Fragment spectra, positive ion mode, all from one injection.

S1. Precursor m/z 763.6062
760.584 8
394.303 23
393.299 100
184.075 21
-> Composition C44H84NaO8+; not identified further. Likely class: Fatty Acyls. Retention time: 625 s.
Peaks:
  393.299 C22H42NaO4+

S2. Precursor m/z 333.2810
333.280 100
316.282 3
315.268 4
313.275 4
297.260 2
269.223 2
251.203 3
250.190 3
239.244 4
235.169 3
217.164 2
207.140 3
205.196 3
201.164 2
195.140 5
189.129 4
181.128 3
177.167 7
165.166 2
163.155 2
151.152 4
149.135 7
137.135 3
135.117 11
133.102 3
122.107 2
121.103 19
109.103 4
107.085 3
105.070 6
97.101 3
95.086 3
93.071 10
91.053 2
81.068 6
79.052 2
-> Composition C22H37O2+; not identified further. Likely class: Fatty Acyls. Retention time: 631 s.
Peaks:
  93.071 C7H9+
  95.086 C7H11+
  97.101 C7H13+
  105.070 C8H9+
  107.085 C8H11+
  109.103 C8H13+
  121.103 C9H13+
  133.102 C10H13+
  135.117 C10H15+
  137.135 C10H17+
  149.135 C11H17+
  165.166 C12H21+
  189.129 C13H17O+
  195.140 C12H19O2+
  201.164 C15H21+
  205.196 C15H25+
  207.140 C13H19O2+
  251.203 C16H27O2+ (C6H10 lost)
  297.260 C22H33+ (2 H2O lost)
  315.268 C22H35O+ (H2O lost)
  333.280 C22H37O2+ precursor

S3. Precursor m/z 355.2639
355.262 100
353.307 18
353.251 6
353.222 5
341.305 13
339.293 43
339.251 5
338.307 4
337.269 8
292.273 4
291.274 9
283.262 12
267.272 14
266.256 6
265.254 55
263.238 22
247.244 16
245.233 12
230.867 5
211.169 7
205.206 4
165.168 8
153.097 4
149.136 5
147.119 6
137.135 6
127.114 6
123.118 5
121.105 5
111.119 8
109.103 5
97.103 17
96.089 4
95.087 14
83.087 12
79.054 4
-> Composition C22H36NaO2+; not identified further. This ion alone may not settle the call. Retention time: 632 s.
Peaks:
  83.087 C6H11+
  95.087 C7H11+
  97.103 C7H13+
  109.103 C8H13+
  123.118 C9H15+
  127.114 C8H15O+
  137.135 C10H17+
  147.119 C11H15+
  247.244 C18H31+
  267.272 C18H35O+ (C4HNaO lost)
  355.262 C22H36NaO2+ precursor

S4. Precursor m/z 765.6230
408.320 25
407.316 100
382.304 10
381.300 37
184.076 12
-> Unknown. Retention time: 646 s.

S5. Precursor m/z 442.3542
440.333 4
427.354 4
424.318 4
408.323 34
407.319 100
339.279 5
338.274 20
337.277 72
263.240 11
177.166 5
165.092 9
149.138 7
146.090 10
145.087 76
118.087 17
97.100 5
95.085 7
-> Composition C25H48NO5+; not identified further. Retention time: 651 s.
Peaks:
  95.085 C7H11+
  145.087 C7H13O3+
  165.092 C10H13O2+
  177.166 C13H21+
  263.240 C18H31O+
  337.277 C21H37O3+
  338.274 C20H36NO3+
  407.319 C25H43O4+ (H2O + NH3 lost)

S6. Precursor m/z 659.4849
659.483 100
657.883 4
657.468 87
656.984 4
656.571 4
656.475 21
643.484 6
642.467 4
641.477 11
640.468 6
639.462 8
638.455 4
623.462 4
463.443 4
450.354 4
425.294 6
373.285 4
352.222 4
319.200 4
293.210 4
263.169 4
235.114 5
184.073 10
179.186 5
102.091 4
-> Unassigned. Retention time: 659 s.

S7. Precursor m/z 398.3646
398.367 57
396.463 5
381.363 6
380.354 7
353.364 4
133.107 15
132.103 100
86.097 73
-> Level 3: C24H47NO3 | [M+H]+ | CCCCCCCCCCCCCCCCCC(=O)NC(CC(C)C)C(=O)O or isomer Chain isomers are possible. Retention time: 671 s.
Peaks:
  86.097 C5H12N+
  132.103 C6H14NO2+
  398.367 C24H48NO3+ precursor

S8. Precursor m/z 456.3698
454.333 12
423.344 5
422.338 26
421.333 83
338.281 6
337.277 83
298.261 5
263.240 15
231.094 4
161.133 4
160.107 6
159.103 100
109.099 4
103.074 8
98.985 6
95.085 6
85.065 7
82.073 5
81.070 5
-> Tentative composition C26H50NO5+. Retention time: 674 s.
Peaks:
  81.070 C6H9+
  85.065 C5H9O+
  95.085 C7H11+
  159.103 C8H15O3+
  161.133 C12H17+
  263.240 C18H31O+
  337.277 C21H37O3+
  421.333 C26H45O4+ (H2O + NH3 lost)

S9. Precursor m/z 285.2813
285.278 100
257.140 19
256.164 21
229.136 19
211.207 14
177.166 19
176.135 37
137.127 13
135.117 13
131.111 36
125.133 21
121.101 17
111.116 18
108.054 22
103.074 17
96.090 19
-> Not annotated. Retention time: 674 s.

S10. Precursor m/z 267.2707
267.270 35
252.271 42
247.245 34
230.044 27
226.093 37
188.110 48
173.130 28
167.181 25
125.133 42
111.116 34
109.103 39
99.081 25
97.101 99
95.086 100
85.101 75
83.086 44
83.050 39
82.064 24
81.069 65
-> Composition C18H35O+; not identified further. Retention time: 675 s.
Peaks:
  83.050 C5H7O+
  83.086 C6H11+
  85.101 C6H13+
  95.086 C7H11+
  97.101 C7H13+
  99.081 C6H11O+
  109.103 C8H13+
  111.116 C8H15+
  125.133 C9H17+
  167.181 C12H23+
  267.270 C18H35O+ precursor

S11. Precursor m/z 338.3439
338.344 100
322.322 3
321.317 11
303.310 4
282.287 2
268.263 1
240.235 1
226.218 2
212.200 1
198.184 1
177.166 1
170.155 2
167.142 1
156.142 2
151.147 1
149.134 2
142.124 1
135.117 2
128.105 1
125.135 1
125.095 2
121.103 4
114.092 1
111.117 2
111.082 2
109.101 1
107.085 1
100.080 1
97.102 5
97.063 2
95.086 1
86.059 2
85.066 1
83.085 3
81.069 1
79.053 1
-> Composition C22H44NO+; not identified further. Likely class: Fatty Acyls. Possibly formed in the source. Retention time: 692 s.
Peaks:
  81.069 C6H9+
  83.085 C6H11+
  85.066 C5H9O+
  86.059 C4H8NO+
  95.086 C7H11+
  97.102 C7H13+
  109.101 C8H13+
  111.082 C7H11O+
  111.117 C8H15+
  114.092 C6H12NO+
  121.103 C9H13+
  135.117 C10H15+
  142.124 C8H16NO+
  149.134 C11H17+
  170.155 C10H20NO+
  177.166 C13H21+
  226.218 C14H28NO+
  240.235 C15H30NO+ (C7H14 lost)
  268.263 C17H34NO+ (C5H10 lost)
  303.310 C22H39+ (H2O + NH3 lost)
  321.317 C22H41O+ (NH3 lost)
  338.344 C22H44NO+ precursor

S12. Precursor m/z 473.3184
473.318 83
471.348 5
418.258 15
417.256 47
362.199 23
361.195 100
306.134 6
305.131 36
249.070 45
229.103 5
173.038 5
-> C29H46O3P+; most likely C29H45O3P as [M+H]+. No structure assigned. Likely class: Benzene and substituted derivatives. Retention time: 700 s.
Chance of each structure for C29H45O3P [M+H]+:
  CC(C)(C)c1ccc(OP(C)(=O)Oc2ccc(C(C)(C)C)cc2C(C)(C)C)c(C(C)(C)C)c1 25%
  bis(2,4-ditert-butylphenyl) methyl phosphite, COP(Oc1ccc(C(C)(C)C)cc1C(C)(C)C)Oc1ccc(C(C)(C)C)cc1C(C)(C)C 14%
  Cc1cc(C(C)(C)C)c(OP(O)Oc2ccc(C(C)(C)C)cc2C(C)(C)C)c(C(C)(C)C)c1 11%
  none of these 50%
Peaks:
  173.038 C7H10O3P+
  229.103 C18H13+
  305.131 C17H22O3P+
  361.195 C21H30O3P+
  417.256 C25H38O3P+ (C4H8 lost)
  473.318 C29H46O3P+ precursor

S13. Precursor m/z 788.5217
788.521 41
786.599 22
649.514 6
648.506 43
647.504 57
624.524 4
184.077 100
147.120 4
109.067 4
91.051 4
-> Composition C45H75NO8P+; not identified further. Likely class: Glycerophospholipids. Retention time: 733 s.
Peaks:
  109.067 C7H9O+
  184.077 C12H10NO+
  788.521 C45H75NO8P+ precursor

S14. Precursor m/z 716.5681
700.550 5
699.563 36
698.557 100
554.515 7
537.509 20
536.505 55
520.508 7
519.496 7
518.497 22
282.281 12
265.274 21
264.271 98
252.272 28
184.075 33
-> Best formula C40H77NO9 as [M+H]+; not identified further. Retention time: 735 s.
Peaks:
  252.272 C17H34N+
  264.271 C18H34N+
  282.281 C18H36NO+
  518.497 C34H64NO2+
  519.496 C38H63+
  520.508 C34H66NO2+
  536.505 C34H66NO3+
  554.515 C34H68NO4+
  698.557 C40H76NO8+ (H2O lost)

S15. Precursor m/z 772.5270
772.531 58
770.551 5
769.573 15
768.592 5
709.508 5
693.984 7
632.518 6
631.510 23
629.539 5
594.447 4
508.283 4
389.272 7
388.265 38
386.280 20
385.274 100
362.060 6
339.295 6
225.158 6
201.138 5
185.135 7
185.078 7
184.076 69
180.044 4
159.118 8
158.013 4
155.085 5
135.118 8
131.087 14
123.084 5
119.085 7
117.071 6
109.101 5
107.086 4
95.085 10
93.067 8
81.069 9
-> Composition C45H75NO7P+; not identified further. Likely class: Glycerophospholipids. Retention time: 750 s.
Peaks:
  95.085 C7H11+
  107.086 C8H11+
  109.101 C8H13+
  117.071 C9H9+
  119.085 C9H11+
  131.087 C10H11+
  135.118 C10H15+
  155.085 C5H16O3P+
  159.118 C12H15+
  185.135 C14H17+
  389.272 C24H37O4+
  508.283 C27H43NO6P+
  632.518 C39H71NO3P+
  772.531 C45H75NO7P+ precursor

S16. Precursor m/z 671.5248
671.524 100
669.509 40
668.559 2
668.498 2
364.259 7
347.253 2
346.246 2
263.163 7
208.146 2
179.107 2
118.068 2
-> No confident match or formula. Retention time: 770 s.

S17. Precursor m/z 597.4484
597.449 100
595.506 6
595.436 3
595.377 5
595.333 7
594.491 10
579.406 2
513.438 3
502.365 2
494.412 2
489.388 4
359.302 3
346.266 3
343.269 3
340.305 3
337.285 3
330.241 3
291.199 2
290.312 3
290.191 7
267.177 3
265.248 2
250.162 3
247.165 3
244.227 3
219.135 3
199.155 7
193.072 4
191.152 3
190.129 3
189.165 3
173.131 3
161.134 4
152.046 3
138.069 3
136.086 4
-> No annotation. Retention time: 773 s.

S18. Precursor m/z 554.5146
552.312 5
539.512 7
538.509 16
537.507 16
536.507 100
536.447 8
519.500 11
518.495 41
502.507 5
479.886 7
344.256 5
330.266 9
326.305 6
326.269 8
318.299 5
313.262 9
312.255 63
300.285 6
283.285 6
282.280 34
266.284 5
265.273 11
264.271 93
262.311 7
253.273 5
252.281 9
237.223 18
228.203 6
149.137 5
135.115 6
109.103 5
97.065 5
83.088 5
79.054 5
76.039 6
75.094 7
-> C34H68NO4+; most likely C34H67NO4 as [M+H]+. No structure assigned. Likely class: Sphingolipids. Retention time: 810 s.
Peaks:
  76.039 C2H6NO2+
  79.054 C6H7+
  97.065 C6H9O+
  109.103 C8H13+
  237.223 C16H29O+
  264.271 C18H34N+
  266.284 C18H36N+
  282.280 C18H36NO+
  312.255 C18H34NO3+
  326.269 C19H36NO3+
  326.305 C20H40NO2+
  330.266 C18H36NO4+
  518.495 C34H64NO2+ (2 H2O lost)
  536.507 C34H66NO3+ (H2O lost)

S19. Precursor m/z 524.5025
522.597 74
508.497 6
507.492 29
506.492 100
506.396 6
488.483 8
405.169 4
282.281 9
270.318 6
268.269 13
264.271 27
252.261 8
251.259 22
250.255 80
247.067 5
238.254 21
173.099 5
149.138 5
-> C33H66NO3+; most likely C33H65NO3 as [M+H]+. No structure assigned. Likely class: Sphingolipids. Retention time: 812 s.
Peaks:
  238.254 C16H32N+
  250.255 C17H32N+
  264.271 C18H34N+
  270.318 C18H40N+
  282.281 C18H36NO+
  488.483 C33H62NO+ (2 H2O lost)
  506.492 C33H64NO2+ (H2O lost)

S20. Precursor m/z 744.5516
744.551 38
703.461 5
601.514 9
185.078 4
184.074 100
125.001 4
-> C41H79NO8P+; most likely C41H78NO8P as [M+H]+. No structure assigned. Likely class: Glycerophospholipids. Retention time: 875 s.
Peaks:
  125.001 C2H6O4P+
  184.074 C5H15NO4P+
  744.551 C41H79NO8P+ precursor

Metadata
Source: Mus musculus
Acquired on: maXis
Preparation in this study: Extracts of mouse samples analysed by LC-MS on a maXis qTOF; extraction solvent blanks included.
Sample metadata: genotype: Cd8a knockout; model: MUP-uPA
Project: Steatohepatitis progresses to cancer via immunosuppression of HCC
Keywords: HCC, NAFLD, NASH
